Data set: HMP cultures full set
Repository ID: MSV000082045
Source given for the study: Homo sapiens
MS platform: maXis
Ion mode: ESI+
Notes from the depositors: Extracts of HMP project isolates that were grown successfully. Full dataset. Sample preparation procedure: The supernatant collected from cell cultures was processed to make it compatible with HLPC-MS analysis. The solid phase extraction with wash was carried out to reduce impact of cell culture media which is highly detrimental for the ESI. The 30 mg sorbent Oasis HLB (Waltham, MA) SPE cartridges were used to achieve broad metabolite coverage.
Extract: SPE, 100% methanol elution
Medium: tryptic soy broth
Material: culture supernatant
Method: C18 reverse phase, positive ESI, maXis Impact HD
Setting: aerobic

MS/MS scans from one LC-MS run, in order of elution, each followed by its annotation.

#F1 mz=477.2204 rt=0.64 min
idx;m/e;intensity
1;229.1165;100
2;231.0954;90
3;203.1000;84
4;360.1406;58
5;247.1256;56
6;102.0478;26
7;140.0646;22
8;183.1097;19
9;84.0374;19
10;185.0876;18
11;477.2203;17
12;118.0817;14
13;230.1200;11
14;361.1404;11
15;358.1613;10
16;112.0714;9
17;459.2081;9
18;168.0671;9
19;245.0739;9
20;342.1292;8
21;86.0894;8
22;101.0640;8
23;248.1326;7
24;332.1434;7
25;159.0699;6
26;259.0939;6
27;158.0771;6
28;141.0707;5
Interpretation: Likely formula C19H32N4O10 ([M+H]+, ion C19H33N4O10+). Likely class: Polypeptides. Estimated probability 0.91.
Ranked candidates for C19H32N4O10 [M+H]+: CC(C)C(NC(=O)C(CCC(=O)O)NC(=O)C(CCC(=O)O)NC(=O)C(N)C(C)O)C(=O)O (in silico): 0.13; other: 0.87
Peaks: 183.1097 C4H15N4O4+; 229.1165 C10H17N2O4+; 231.0954 C9H15N2O5+; 332.1434 C13H22N3O7+; 342.1292 C14H20N3O7+; 358.1613 C15H24N3O7+; 360.1406 C14H22N3O8+; 361.1404 C18H21N2O6+; 459.2081 C19H31N4O9+ (H2O lost); 477.2203 C19H33N4O10+ (precursor)

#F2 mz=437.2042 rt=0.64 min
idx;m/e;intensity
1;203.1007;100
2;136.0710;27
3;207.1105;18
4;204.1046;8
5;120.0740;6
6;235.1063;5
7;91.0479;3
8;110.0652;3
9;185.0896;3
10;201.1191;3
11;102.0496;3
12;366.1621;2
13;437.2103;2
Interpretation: Likely formula C20H28N4O7 ([M+H]+, ion C20H29N4O7+). Likely class: Polypeptides. Estimated probability 0.92.
Ranked candidates for C20H28N4O7 [M+H]+: CC(N)C(=O)NC(Cc1ccc(O)cc1)C(=O)N1CCCC1C(=O)NC(CO)C(=O)O (in silico): 0.21; other: 0.79
Peaks: 136.0710 C3H10N3O3+; 203.1007 C8H15N2O4+; 235.1063 C12H15N2O3+

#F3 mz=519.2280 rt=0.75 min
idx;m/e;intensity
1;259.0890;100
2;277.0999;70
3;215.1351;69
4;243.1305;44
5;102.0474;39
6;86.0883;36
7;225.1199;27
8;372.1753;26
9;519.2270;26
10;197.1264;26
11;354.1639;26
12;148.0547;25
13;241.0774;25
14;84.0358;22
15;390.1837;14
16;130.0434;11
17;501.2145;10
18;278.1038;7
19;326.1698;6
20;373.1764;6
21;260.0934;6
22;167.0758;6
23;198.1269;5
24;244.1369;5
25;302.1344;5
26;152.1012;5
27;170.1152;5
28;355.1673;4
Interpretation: Likely formula C21H34N4O11 ([M+H]+, ion C21H35N4O11+). Likely class: Polypeptides. Estimated probability 0.94.
Peaks: 197.1264 C10H17N2O2+; 241.0774 C5H13N4O7+; 243.1305 C6H19N4O6+; 277.0999 C5H17N4O9+; 302.1344 C12H20N3O6+; 326.1698 C15H24N3O5+; 354.1639 C16H24N3O6+; 372.1753 C16H26N3O7+; 501.2145 C21H33N4O10+ (H2O lost); 519.2270 C21H35N4O11+ (precursor)

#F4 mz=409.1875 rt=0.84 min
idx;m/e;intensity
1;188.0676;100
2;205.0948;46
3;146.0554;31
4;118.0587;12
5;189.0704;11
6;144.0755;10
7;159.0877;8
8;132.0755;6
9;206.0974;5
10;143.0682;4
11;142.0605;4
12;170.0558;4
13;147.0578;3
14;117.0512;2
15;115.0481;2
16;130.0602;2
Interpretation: Composition C22H25N4O4+; not identified further. Likely class: Indoles and derivatives. Estimated probability 0.99.
Ranked candidates for C11H12N2O2 [2M+H]+: Tryptophan, NC(Cc1c[nH]c2ccccc12)C(=O)O: 0.30; other: 0.70
Peaks: 132.0755 C4H10N3O2+; 144.0755 C5H10N3O2+; 146.0554 C4H8N3O3+; 159.0877 C5H11N4O2+; 188.0676 C9H8N4O+•

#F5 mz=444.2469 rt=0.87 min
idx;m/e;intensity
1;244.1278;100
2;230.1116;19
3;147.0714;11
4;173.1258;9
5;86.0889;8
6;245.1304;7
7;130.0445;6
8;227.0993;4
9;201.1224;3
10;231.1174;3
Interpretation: Likely formula C19H33N5O7 ([M+H]+, ion C19H34N5O7+). Estimated probability 0.98.
Ranked candidates for C19H33N5O7 [M+H]+: CCC(C)C(NC(=O)C(N)CO)C(=O)N1CCCC1C(=O)NC(CCC(N)=O)C(=O)O (in silico): 0.13; CC(C)CC(NC(=O)C(N)CO)C(=O)N1CCCC1C(=O)NC(CCC(N)=O)C(=O)O (in silico): 0.06; other: 0.81
Peaks: 230.1116 C9H16N3O4+; 244.1278 C10H18N3O4+

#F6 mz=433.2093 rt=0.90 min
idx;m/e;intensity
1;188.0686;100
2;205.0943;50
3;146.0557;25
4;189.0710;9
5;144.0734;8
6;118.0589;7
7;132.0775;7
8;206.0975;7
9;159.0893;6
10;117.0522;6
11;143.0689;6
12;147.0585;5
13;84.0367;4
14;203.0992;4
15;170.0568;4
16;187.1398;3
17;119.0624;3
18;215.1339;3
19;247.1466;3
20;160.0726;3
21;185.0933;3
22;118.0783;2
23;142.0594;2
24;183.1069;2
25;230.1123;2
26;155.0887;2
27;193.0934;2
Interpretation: Likely formula C21H28N4O6 ([M+H]+, ion C21H29N4O6+). Estimated probability 0.93.
Peaks: 143.0689 C7H11O3+; 146.0557 C4H8N3O3+

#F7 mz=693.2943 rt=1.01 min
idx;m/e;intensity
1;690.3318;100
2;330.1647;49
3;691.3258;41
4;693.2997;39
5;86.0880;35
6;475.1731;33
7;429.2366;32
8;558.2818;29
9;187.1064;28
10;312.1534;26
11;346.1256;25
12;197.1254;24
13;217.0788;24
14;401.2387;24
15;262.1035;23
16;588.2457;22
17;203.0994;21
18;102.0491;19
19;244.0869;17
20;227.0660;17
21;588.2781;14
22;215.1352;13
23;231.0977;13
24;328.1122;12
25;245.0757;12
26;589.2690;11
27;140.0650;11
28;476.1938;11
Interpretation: No confident match or formula.

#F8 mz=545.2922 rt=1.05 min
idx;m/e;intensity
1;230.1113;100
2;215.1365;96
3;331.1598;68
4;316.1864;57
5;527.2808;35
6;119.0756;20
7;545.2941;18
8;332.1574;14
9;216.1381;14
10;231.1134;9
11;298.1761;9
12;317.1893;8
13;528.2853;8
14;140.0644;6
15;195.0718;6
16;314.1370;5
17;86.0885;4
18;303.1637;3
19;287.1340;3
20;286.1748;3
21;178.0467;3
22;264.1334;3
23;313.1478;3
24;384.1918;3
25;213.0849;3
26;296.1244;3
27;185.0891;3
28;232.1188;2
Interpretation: Likely formula C23H40N6O9 ([M+H]+, ion C23H41N6O9+). Likely class: Carboxylic acids and derivatives. Estimated probability 0.96.
Ranked candidates for C23H40N6O9 [M+H]+: CC(C)C(NC(=O)C1CCCN1C(=O)C(NC(=O)C(CCC(N)=O)NC(=O)C(N)C(C)O)C(C)O)C(=O)O (in silico): 0.22; other: 0.78
Peaks: 195.0718 C4H11N4O5+; 298.1761 C14H24N3O4+; 316.1864 C14H26N3O5+; 331.1598 C13H23N4O6+; 527.2808 C23H39N6O8+ (H2O lost); 545.2941 C23H41N6O9+ (precursor)

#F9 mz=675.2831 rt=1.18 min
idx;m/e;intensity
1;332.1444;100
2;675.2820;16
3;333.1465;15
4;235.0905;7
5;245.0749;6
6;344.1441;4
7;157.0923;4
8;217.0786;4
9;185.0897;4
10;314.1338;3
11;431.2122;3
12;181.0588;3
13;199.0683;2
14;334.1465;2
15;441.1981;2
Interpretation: Likely formula C27H42N6O14 ([M+H]+, ion C27H43N6O14+). Likely class: Polypeptides. Estimated probability 0.97.

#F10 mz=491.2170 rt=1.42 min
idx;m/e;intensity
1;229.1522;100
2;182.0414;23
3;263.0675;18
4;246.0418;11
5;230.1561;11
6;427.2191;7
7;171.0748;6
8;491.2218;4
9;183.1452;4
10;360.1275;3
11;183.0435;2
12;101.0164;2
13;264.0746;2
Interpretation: Likely formula C20H34N4O8S ([M+H]+, ion C20H35N4O8S+). Likely class: Polypeptides. Estimated probability 0.90.
Peaks: 171.0748 C7H11N2O3+; 229.1522 C11H21N2O3+; 246.0418 C9H12NO5S+

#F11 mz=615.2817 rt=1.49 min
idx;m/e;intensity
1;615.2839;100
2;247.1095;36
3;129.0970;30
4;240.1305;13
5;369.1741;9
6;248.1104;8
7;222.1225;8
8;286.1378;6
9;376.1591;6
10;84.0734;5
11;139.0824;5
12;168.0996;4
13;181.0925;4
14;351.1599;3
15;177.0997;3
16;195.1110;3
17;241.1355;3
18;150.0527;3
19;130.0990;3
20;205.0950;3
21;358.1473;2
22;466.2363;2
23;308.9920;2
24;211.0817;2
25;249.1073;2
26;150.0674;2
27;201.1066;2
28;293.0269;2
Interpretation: Likely formula C26H42N6O9S ([M+H]+, ion C26H43N6O9S+). Likely class: Polypeptides. Estimated probability 0.93.
Ranked candidates for C26H42N6O9S [M+H]+: CSCCC(NC(=O)C1CCCN1C(=O)C(CCC(=O)O)NC(=O)C(CCCCN)NC(=O)C1CCC(=O)N1)C(=O)O (in silico): 0.23; other: 0.77
Peaks: 168.0996 C7H12N4O+•; 181.0925 C4H13N4O4+; 222.1225 C11H16N3O2+; 240.1305 C6H18N5O5+; 466.2363 C23H36N3O5S+; 615.2839 C26H43N6O9S+ (precursor)

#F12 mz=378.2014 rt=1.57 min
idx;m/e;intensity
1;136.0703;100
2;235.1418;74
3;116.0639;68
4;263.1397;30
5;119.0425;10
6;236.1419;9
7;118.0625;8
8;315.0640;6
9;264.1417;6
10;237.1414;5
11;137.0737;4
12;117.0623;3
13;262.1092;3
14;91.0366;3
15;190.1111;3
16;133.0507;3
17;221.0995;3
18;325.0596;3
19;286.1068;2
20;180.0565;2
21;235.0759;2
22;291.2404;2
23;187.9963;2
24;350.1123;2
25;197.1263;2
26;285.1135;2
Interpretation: Likely formula C19H27N3O5 ([M+H]+, ion C19H28N3O5+). Likely class: Carboxylic acids and derivatives. Estimated probability 0.96.
Ranked candidates for C19H27N3O5 [M+H]+: Tyr-Val-Pro, CC(C)C(NC(=O)C(N)Cc1ccc(O)cc1)C(=O)N1CCCC1C(=O)O: 0.14; Val-Tyr-Pro, CC(C)C(N)C(=O)NC(Cc1ccc(O)cc1)C(=O)N1CCCC1C(=O)O: 0.07; other: 0.79
Peaks: 136.0703 C3H10N3O3+; 235.1418 C13H19N2O2+; 236.1419 C17H18N+; 263.1397 C14H19N2O3+

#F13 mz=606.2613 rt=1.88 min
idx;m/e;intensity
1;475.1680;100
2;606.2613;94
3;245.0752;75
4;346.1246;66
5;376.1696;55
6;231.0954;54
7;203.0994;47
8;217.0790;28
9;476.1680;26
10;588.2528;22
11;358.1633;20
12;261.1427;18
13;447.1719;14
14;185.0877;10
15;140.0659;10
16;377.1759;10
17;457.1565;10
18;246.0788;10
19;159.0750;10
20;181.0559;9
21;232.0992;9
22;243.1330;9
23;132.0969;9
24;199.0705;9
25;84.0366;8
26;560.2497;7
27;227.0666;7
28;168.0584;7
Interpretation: Likely formula C24H39N5O13 ([M+H]+, ion C24H40N5O13+). Estimated probability 0.95.
Ranked candidates for C24H39N5O13 [M+H]+: CCC(C)C(NC(=O)C(CCC(=O)O)NC(=O)C(CC(=O)O)NC(=O)C(CCC(=O)O)NC(=O)C(N)C(C)O)C(=O)O (in silico): 0.06; CC(C)CC(NC(=O)C(CCC(=O)O)NC(=O)C(CC(=O)O)NC(=O)C(CCC(=O)O)NC(=O)C(N)C(C)O)C(=O)O (in silico): 0.04; other: 0.90
Peaks: 199.0705 C8H11N2O4+; 217.0790 C6H11N5O4+•; 227.0666 C9H11N2O5+; 243.1330 C11H19N2O4+; 245.0752 C9H13N2O6+; 261.1427 C11H21N2O5+; 346.1246 C13H20N3O8+; 358.1633 C17H26O8+•; 376.1696 C15H26N3O8+; 476.1680 C22H26N3O9+; 588.2528 C24H38N5O12+ (H2O lost); 606.2613 C24H40N5O13+ (precursor)

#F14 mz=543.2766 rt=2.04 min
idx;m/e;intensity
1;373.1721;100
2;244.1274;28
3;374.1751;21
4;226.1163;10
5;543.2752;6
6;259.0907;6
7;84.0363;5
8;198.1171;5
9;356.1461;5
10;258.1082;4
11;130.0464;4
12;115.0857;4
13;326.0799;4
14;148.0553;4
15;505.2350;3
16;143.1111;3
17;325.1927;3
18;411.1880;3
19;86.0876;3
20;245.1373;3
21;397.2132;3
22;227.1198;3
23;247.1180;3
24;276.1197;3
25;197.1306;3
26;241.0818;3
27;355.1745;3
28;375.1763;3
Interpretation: Likely formula C23H38N6O9 ([M+H]+, ion C23H39N6O9+). Estimated probability 0.94.
Peaks: 244.1274 C10H18N3O4+; 258.1082 C10H16N3O5+; 259.0907 C10H15N2O6+; 543.2752 C23H39N6O9+ (precursor)

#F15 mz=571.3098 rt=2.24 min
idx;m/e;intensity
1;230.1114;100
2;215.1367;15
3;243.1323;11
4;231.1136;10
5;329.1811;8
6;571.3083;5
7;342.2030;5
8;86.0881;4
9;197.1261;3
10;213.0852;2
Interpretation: Likely formula C25H42N6O9 ([M+H]+, ion C25H43N6O9+). Likely class: Polypeptides. Estimated probability 0.99.
Ranked candidates for C25H42N6O9 [M+H]+: CCC(C)C(NC(=O)C(N)CCC(=O)O)C(=O)NC(C(=O)N1CCCC1C(=O)NC(CC(N)=O)C(=O)O)C(C)C: 0.49; other: 0.51
Peaks: 243.1323 C11H19N2O4+; 571.3083 C25H43N6O9+ (precursor)

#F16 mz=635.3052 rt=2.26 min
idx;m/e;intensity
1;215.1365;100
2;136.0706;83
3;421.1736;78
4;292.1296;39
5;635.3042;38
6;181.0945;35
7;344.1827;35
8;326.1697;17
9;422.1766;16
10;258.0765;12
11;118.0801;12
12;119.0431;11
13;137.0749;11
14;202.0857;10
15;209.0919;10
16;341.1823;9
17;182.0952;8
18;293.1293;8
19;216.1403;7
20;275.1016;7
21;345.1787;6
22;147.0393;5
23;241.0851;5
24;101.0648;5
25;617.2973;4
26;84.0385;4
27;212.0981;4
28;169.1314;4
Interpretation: Likely formula C29H42N6O10 ([M+H]+, ion C29H43N6O10+). Likely class: Carboxylic acids and derivatives. Estimated probability 0.95.
Ranked candidates for C29H42N6O10 [M+H]+: CC(C)C(NC(=O)C1CCCN1C(=O)C(CCC(=O)O)NC(=O)C(CCC(N)=O)NC(=O)C(N)Cc1ccc(O)cc1)C(=O)O (in silico): 0.23; other: 0.77
Peaks: 136.0706 C3H10N3O3+; 147.0393 C4H7N2O4+; 202.0857 C12H12NO2+; 209.0919 C10H13N2O3+; 241.0851 C15H13O3+; 326.1697 C15H24N3O5+; 421.1736 C19H25N4O7+; 635.3042 C29H43N6O10+ (precursor)

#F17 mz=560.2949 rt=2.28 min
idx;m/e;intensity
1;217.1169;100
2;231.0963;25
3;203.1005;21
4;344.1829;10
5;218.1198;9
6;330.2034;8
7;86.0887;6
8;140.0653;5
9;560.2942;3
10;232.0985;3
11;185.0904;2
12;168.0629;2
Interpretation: Likely formula C24H41N5O10 ([M+H]+, ion C24H42N5O10+). Likely class: Polypeptides. Estimated probability 0.99.
Ranked candidates for C24H41N5O10 [M+H]+: CCC(C)C(NC(=O)C(CCC(=O)O)NC(=O)C(N)C(C)O)C(=O)N1CCCC1C(=O)NC(C(=O)O)C(C)O (in silico): 0.12; CC(C)CC(NC(=O)C(CCC(=O)O)NC(=O)C(N)C(C)O)C(=O)N1CCCC1C(=O)NC(C(=O)O)C(C)O (in silico): 0.07; other: 0.81
Peaks: 217.1169 C9H17N2O4+; 231.0963 C9H15N2O5+; 344.1829 C15H26N3O6+; 560.2942 C24H42N5O10+ (precursor)

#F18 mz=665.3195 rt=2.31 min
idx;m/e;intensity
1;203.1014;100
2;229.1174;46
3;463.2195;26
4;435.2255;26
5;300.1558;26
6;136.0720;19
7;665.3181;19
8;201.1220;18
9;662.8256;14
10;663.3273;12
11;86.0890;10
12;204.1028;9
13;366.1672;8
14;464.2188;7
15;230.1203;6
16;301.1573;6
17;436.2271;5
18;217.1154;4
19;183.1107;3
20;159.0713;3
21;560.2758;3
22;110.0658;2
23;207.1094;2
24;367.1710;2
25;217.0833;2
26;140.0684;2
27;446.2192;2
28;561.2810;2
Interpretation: Likely formula C30H44N6O11 ([M+H]+, ion C30H45N6O11+). Estimated probability 0.92.
Peaks: 136.0720 C3H10N3O3+; 201.1220 C9H17N2O3+; 203.1014 C8H15N2O4+; 665.3181 C30H45N6O11+ (precursor)

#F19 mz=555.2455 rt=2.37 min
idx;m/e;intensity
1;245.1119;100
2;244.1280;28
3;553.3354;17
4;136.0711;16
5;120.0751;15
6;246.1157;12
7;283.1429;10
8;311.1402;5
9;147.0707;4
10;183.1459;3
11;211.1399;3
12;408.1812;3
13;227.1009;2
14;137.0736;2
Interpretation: Likely formula C28H34N4O8 ([M+H]+, ion C28H35N4O8+). Estimated probability 0.97.
Ranked candidates for C28H34N4O8 [M+H]+: NC(Cc1ccccc1)C(=O)NC(Cc1ccc(O)cc1)C(=O)N1CCCC1C(=O)NC(CCC(=O)O)C(=O)O (in silico): 0.20; NC(Cc1ccc(O)cc1)C(=O)NC(Cc1ccccc1)C(=O)N1CCCC1C(=O)NC(CCC(=O)O)C(=O)O (in silico): 0.03; other: 0.77
Peaks: 136.0711 C3H10N3O3+; 244.1280 C10H18N3O4+; 245.1119 C10H17N2O5+; 283.1429 C17H19N2O2+

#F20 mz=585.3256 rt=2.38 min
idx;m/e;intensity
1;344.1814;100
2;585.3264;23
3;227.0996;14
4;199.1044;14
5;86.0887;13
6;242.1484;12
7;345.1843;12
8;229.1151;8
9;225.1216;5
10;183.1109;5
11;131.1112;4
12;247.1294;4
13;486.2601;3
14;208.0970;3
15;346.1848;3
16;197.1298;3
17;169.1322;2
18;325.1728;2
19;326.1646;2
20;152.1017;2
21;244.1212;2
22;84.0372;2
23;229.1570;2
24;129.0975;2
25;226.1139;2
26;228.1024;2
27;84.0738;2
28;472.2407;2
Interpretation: Likely formula C26H44N6O9 ([M+H]+, ion C26H45N6O9+). Estimated probability 0.96.
Peaks: 199.1044 C4H15N4O5+; 225.1216 C11H17N2O3+; 229.1151 C5H17N4O6+; 242.1484 C11H20N3O3+; 344.1814 C15H26N3O6+; 585.3264 C26H45N6O9+ (precursor)

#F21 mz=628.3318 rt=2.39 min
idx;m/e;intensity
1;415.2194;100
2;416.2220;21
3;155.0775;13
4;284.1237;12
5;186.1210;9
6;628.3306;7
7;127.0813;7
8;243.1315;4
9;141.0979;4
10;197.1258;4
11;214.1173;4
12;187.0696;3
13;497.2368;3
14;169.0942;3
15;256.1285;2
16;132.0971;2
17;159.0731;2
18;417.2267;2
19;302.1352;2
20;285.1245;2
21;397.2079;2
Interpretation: Likely formula C27H45N7O10 ([M+H]+, ion C27H46N7O10+). Estimated probability 0.99.
Ranked candidates for C27H45N7O10 [M+H]+: CCC(C)C(NC(=O)C(CCC(=O)O)NC(=O)CNC(=O)C1CCCN1C(=O)C(NC(=O)C(N)CC(N)=O)C(C)C)C(=O)O (in silico): 0.08; CC(C)CC(NC(=O)C(CCC(=O)O)NC(=O)CNC(=O)C1CCCN1C(=O)C(NC(=O)C(N)CC(N)=O)C(C)C)C(=O)O (in silico): 0.03; other: 0.89

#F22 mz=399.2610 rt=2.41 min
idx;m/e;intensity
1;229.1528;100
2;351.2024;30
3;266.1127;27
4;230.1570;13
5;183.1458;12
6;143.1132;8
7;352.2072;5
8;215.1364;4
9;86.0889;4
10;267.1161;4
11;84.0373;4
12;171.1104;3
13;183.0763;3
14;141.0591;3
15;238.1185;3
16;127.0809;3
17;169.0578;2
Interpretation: Likely formula C19H34N4O5 ([M+H]+, ion C19H35N4O5+). Likely class: Polypeptides. Estimated probability 0.98.
Ranked candidates for C19H34N4O5 [M+H]+: CCC(C)C(NC(=O)C1CCCN1C(=O)C(NC(=O)C(C)N)C(C)C)C(=O)O: 0.10; other: 0.90
Peaks: 229.1528 C11H21N2O3+; 266.1127 C14H18O5+•; 351.2024 C17H27N4O4+ (C2H8O lost)
